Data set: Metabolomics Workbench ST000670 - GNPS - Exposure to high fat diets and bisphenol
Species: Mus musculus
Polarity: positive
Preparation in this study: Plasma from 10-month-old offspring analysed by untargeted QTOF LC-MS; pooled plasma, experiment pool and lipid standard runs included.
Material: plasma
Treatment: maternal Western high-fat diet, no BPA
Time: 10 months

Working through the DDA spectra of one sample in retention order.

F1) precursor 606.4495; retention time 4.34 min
104.1070 1 C5H14NO+
184.0727 10 C5H15NO4P+
334.2412 4
352.2512 4
570.4537 1
586.4506 1
588.4486 10
604.4566 2
604.5178 1
606.4506 100 C32H65NO7P+ precursor
-> [M+H]+ of LPC 24:1, C32H64NO7P (rule-based lipid annotation).

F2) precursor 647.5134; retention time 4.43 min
124.9984 1
184.0719 51 C5H15NO4P+
510.3677 3
510.4467 22
602.5104 1
629.4919 2
630.4116 2
647.5076 100 C35H72N2O6P+ precursor
-> SM 30:1;O2, C35H71N2O6P, [M+H]+; sphingomyelin by its class-specific fragments.

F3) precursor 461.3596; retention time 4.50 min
149.0583 20
177.0541 12 C10H9O3+
179.0690 13 C10H11O3+
195.0637 30 C10H11O4+
217.1231 5 C14H17O2+
219.1000 5 C13H15O3+
419.3514 7 C27H47O3+ (loss of C2H2O)
425.3409 16 C29H45O2+ (loss of 2 H2O)
443.3522 100 C29H47O3+ (loss of H2O)
461.3609 73 C29H49O4+ precursor
-> The ion is C29H49O4+. Likely class: Prenol lipids. (p = 0.99).
Possible structures for C29H48O4 [M+H]+ (probability): 27% Cc1c(C)c2c(c(C(=O)O)c1O)CCC(C)(CCCC(C)CCCC(C)CCCC(C)C)O2 | 23% Cc1c(O)c(C)c(C(=O)O)c2c1CCC(C)(CCCC(C)CCCC(C)CCCC(C)C)O2 | 5% Cc1c(O)c(C(=O)O)c(C)c2c1CCC(C)(CCCC(C)CCCC(C)CCCC(C)C)O2 (in silico) | 4% CCCCCCCCCCCCCCCCC1(C)CCc2c(c(C)c(C)c(O)c2C(=O)O)O1 | 41% none of these

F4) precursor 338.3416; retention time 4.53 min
57.0721 4
69.0715 7
83.0867 7
97.1016 6 C7H13+
121.1009 4 C9H13+
135.1163 7 C10H15+
149.1320 5 C11H17+ (loss of C11H27NO)
303.3045 21 C22H39+ (loss of H2O + NH3)
321.3152 35 C22H41O+ (loss of NH3)
338.3413 100 C22H44NO+ precursor
-> The ion is C22H44NO+. (p = 1.00)

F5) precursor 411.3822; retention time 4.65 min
57.0720 3
67.0551 6 C5H7+
74.0973 6
81.0700 2 C6H9+
109.1011 49 C8H13+
127.1111 15 C8H15O+
151.0277 2
267.2675 6 C18H35O+ (loss of C8H16O2)
393.3714 22 C26H49O2+ (loss of H2O)
411.3824 100 C26H51O3+ precursor
-> The ion is C26H51O3+. (p = 1.00)

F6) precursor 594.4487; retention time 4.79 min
104.1065 2 C5H14NO+
184.0719 14 C5H15NO4P+
223.0505 3 C11H12O3P+
279.1128 2 C15H20O3P+
397.3816 9 C29H49+ (loss of C2H16NO7P)
453.1184 3
509.1824 12
565.2441 13
576.4349 6 C31H63NO6P+ (loss of H2O)
594.4471 100 C31H65NO7P+ precursor
-> lysophosphatidylcholine; LPC 23:0; C31H64NO7P; [M+H]+.

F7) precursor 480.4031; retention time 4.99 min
125.0602 7 C7H9O2+
167.0691 9 C9H11O3+
325.3090 7 C21H41O2+ (loss of C8H13NO2)
337.3483 8 C23H45O+ (loss of C6H9NO3)
403.3543 22 C27H47O2+ (loss of C2H7NO2)
445.3665 36 C29H49O3+ (loss of H2O + NH3)
458.4186 41
463.3773 100 C29H51O4+ (loss of NH3)
478.3883 16
480.3998 27 C29H54NO4+ precursor
-> C29H54NO4+; most likely C29H50O4 as [M+NH4]+. No structure assigned. (p = 0.93).
Possible structures for C29H50O4 [M+NH4]+ (probability): 11% Alpha-Tocospiro A, CC(=O)C1(O)C(C)=C(C)C(=O)C12CCC(C)(CCCC(C)CCCC(C)CCCC(C)C)O2 | 7% CC(=O)C12OC(C)(CCCC(C)CCCC(C)CCCC(C)C)CCC1(O)C(=O)C(C)=C2C | 82% none of these

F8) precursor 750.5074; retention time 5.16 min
184.0723 20 C5H15NO4P+
514.4582 2
515.4617 7
519.3689 1
638.4531 2 C36H65NO6P+ (loss of C6H8O2)
639.4529 13 C40H64O4P+ (loss of C2H9NO4)
698.5277 40
750.5033 100 C42H73NO8P+ precursor
-> PC 34:6, C42H72NO8P, [M+H]+; phosphatidylcholine by its class-specific fragments. Sum composition; the individual chains are not resolved.

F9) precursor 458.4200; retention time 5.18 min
57.0718 1
98.0972 1 C6H12N+
156.1362 3
174.1482 11 C9H20NO2+
192.1606 1
325.3089 15 C21H41O2+ (loss of C6H15NO2)
440.4103 1 C27H54NO3+ (loss of H2O)
441.3201 2
441.3885 1
458.4194 100 C27H56NO4+ precursor
-> The ion is C27H56NO4+. (p = 0.99)

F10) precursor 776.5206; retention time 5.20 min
184.0722 21 C5H15NO4P+
514.4565 4
638.4542 9
697.5255 20
711.4236 3
711.5010 9
711.5479 2
717.4359 1
774.0361 1
776.5200 100 C44H75NO8P+ precursor
-> PC 36:7, C44H74NO8P, [M+H]+; phosphatidylcholine by its class-specific fragments.

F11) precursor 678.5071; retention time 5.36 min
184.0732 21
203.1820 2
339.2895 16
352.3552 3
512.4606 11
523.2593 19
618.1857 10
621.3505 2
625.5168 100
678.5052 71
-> No annotation.

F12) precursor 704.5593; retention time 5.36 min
184.0725 32 C5H15NO4P+
185.0759 11
186.0769 8
339.2852 2
512.4650 1
523.2556 1
618.1856 2
625.5148 14 C34H74O7P+ (loss of C5H5N)
678.5031 17
704.5673 100
-> ether phosphatidylcholine; PC O-31:1; C39H78NO7P; [M+H]+.

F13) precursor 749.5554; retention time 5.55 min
184.0745 3 C12H10NO+
429.3702 1
492.4341 1
505.4051 3
505.4397 4
566.4915 13
690.4805 20 C38H70NNaO6P+ (loss of C3H9N)
691.5707 5
711.5390 2
749.5554 100 C41H79N2NaO6P+ precursor
-> C41H79N2NaO6P+; most likely C41H79N2O6P as [M+Na]+. No structure assigned. Likely class: Sphingolipids. (p = 0.96)

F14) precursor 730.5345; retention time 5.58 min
184.0728 28 C5H15NO4P+
652.4711 1
668.4338 1
711.5375 1
721.5839 2
727.5113 2
727.5737 13
730.5384 100 C40H77NO8P+ precursor
-> Lipid: PC 32:2 (C40H76NO8P, [M+H]+).

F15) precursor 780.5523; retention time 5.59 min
184.0730 17 C5H15NO4P+
593.4512 4 C32H66O7P+ (loss of C12H13NO)
717.4441 3
774.5593 2
776.2325 1
776.5191 15
778.0593 1
780.5529 100 C44H79NO8P+ precursor
-> Lipid: PC 36:5 (C44H78NO8P, [M+H]+).

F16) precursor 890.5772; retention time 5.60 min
219.1738 12 C15H23O+
220.1766 5
327.2895 5 C20H39O3+
613.5187 100 C40H69O4+
619.4677 10 C34H68O7P+
743.4595 11
780.5536 25 C44H79NO8P+ (loss of C2H6O5)
802.5362 84
873.5441 18 C46H82O13P+ (loss of NH3)
890.5726 20 C46H85NO13P+ precursor
-> Ion formula probably C46H85NO13P+. Another ion of the same compound would help confirm this. (p = 0.82)

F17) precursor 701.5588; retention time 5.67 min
184.0728 56 C5H15NO4P+
453.1172 3
509.1849 6
565.2426 6
594.4825 5 C32H69NO6P+ (loss of C7H9N)
621.3132 21
622.4802 11 C36H67N2O4P+•
638.3460 5
638.4319 12
701.5587 100 C39H78N2O6P+ precursor
-> Lipid: SM 34:2;O2 (C39H77N2O6P, [M+H]+).

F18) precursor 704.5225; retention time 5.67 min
125.0037 3
184.0725 89 C5H15NO4P+
565.2448 3
621.3069 12
622.5015 3
638.3491 5
638.4305 4
683.5486 6
701.5566 100
704.5229 74 C38H75NO8P+ precursor
-> PC 30:1, C38H74NO8P, [M+H]+; phosphatidylcholine by its class-specific fragments.

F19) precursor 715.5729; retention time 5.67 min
184.0734 88 C5H15NO4P+
621.3059 3
621.3222 3
622.4848 6
638.3521 4
638.4207 3
701.5587 57 C39H78N2O6P+ (loss of CH2)
704.5226 56
704.5719 35
715.5720 100 C40H80N2O6P+ precursor
-> [M+H]+ of SM 35:2;O2, C40H79N2O6P (rule-based lipid annotation).

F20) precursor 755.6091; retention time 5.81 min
184.0727 100 C5H15NO4P+
185.0759 2
699.5744 6 C40H80N2O5P+ (loss of C3H4O)
717.5887 43 C40H82N2O6P+ (loss of C3H2)
-> Lipid: SM 38:3;O2 (C43H83N2O6P, [M+H]+).

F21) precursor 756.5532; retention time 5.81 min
86.0973 1
124.9996 2 C2H6O4P+
184.0730 36 C5H15NO4P+
184.8500 1
184.9603 2
185.0662 1
494.3234 1
754.1312 4
756.5502 100 C42H79NO8P+ precursor
-> Fragments are those of a phosphatidylcholine. Mass fits PC 34:3, C42H78NO8P, as [M+H]+.

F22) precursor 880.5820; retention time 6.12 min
184.0733 17 C5H15NO4P+
697.5107 5
806.5693 13
807.5721 9
808.5787 4
818.5673 30
828.5480 7 C48H79NO8P+ (loss of C4H4)
829.5542 10
830.5599 7
880.5809 100 C52H83NO8P+ precursor
-> PC 44:11, C52H82NO8P, [M+H]+; phosphatidylcholine by its class-specific fragments.

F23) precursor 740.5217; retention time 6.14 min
184.0731 48 C5H15NO4P+
599.5027 83 C39H67O4+ (loss of C2H8NO4P)
732.5525 53
740.5264 100 C41H75NO8P+ precursor
-> The ion is C41H75NO8P+. (p = 0.94)

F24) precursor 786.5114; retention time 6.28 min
184.0724 100 C5H15NO4P+
185.0757 44
186.0764 37 C8H12NO4+
187.0791 7
784.5742 5
-> The ion is best explained as C45H73NO8P+.

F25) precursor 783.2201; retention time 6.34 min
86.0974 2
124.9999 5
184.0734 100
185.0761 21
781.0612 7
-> No confident match or formula.

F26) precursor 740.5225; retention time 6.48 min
313.2733 9 C19H37O3+
575.5030 13 C37H67O4+ (loss of C4H8NO4P)
599.5027 100 C39H67O4+ (loss of C2H8NO4P)
716.5162 4
740.5221 73 C41H75NO8P+ precursor
-> The ion is C41H75NO8P+. (p = 0.95)

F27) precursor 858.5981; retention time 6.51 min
124.9995 1
184.0729 24 C5H15NO4P+
185.0765 2
186.0778 1
786.5890 12
855.8431 1
858.5994 100 C50H85NO8P+ precursor
-> Fragments are those of a phosphatidylcholine. Mass fits PC 42:8, C50H84NO8P, as [M+H]+.

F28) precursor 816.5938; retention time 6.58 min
184.0727 49 C5H15NO4P+
185.0758 4
675.5338 4
758.5677 5
808.5837 74
809.5851 4
810.5913 34
816.5886 100 C48H83NO7P+ precursor
-> [M+H]+ of PC O-40:8, C48H82NO7P (rule-based lipid annotation).

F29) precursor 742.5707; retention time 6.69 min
184.0731 27 C5H15NO4P+
185.0765 1
502.3281 1
601.5187 21 C39H69O4+ (loss of C3H12NO3P)
734.5696 1
736.5754 9
740.1954 1
742.5719 100 C42H81NO7P+ precursor
-> ether phosphatidylcholine; PC O-34:3; C42H80NO7P; [M+H]+.

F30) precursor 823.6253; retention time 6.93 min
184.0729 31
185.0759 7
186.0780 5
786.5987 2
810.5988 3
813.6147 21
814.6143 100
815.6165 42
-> No confident match or formula.

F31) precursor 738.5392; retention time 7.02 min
203.1780 2
280.2982 2 C19H38N+
293.2824 2 C20H37O+
361.2713 50 C23H37O3+
378.2761 24
484.2794 5 C25H43NO6P+
580.5305 2
597.5208 15 C40H69O3+ (loss of C2H8NO4P)
720.5312 4 C42H75NO6P+ (loss of H2O)
738.5415 100 C42H77NO7P+ precursor
-> The ion is C42H77NO7P+. (p = 1.00)

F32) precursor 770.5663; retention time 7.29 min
124.9994 2
184.0729 86 C5H15NO4P+
185.0765 11
629.5480 100 C41H73O4+ (loss of C2H8NO4P)
762.5939 3
763.6030 61
-> The ion is C43H81NO8P+. (p = 1.00)

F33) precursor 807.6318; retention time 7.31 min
124.9998 3
184.0728 100
185.0753 8
579.5353 11
624.5669 11
720.5515 6
748.5608 17 C42H80NNaO6P+ (loss of C3H9N)
762.5970 5
786.5998 90
807.6292 84 C45H89N2NaO6P+ precursor
-> The ion is C45H89N2NaO6P+. (p = 0.92)

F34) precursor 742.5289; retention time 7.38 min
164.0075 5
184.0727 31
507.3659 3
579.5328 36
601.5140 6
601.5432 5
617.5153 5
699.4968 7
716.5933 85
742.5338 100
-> No confident match or formula.

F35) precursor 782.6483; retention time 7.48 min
184.0732 22 C9H12O4+•
264.2692 24 C18H34N+
282.2795 3
584.5762 12 C40H74NO+ (loss of C6H14O7)
602.5877 43 C40H76NO2+ (loss of C6H12O6)
620.5984 6 C40H78NO3+ (loss of C6H10O5)
641.5781 7
756.5815 2
764.6415 100 C46H86NO7+ (loss of H2O)
782.6425 28 C46H88NO8+ precursor
-> C46H88NO8+; most likely C46H87NO8 as [M+H]+. No structure assigned. Likely class: Sphingolipids. (p = 0.97)

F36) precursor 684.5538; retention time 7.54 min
295.2421 5 C22H31+
311.2370 3 C22H31O+
313.2519 7 C22H33O+
337.2730 69 C21H37O3+
339.2883 37 C21H39O3+
385.2738 5 C25H37O3+
387.2892 10 C25H39O3+
649.5165 14 C43H69O4+ (loss of H2O + NH3)
667.5262 23 C43H71O5+ (loss of NH3)
684.5547 100 C43H74NO5+ precursor
-> Level 3: DG 40:7 | C43H70O5 | [M+NH4]+.

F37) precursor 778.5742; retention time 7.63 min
184.0730 4 C5H15NO4P+
294.3162 1
307.2990 1
387.2893 31 C25H39O3+
392.2928 13
510.2949 2 C27H45NO6P+
637.5540 11 C43H73O3+ (loss of C2H8NO4P)
760.5656 1
776.6152 19
778.5753 100 C45H81NO7P+ precursor
-> The ion is C45H81NO7P+. (p = 1.00)

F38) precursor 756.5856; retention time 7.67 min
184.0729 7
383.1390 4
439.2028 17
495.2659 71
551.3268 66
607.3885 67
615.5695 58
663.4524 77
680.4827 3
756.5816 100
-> No confident match or formula.
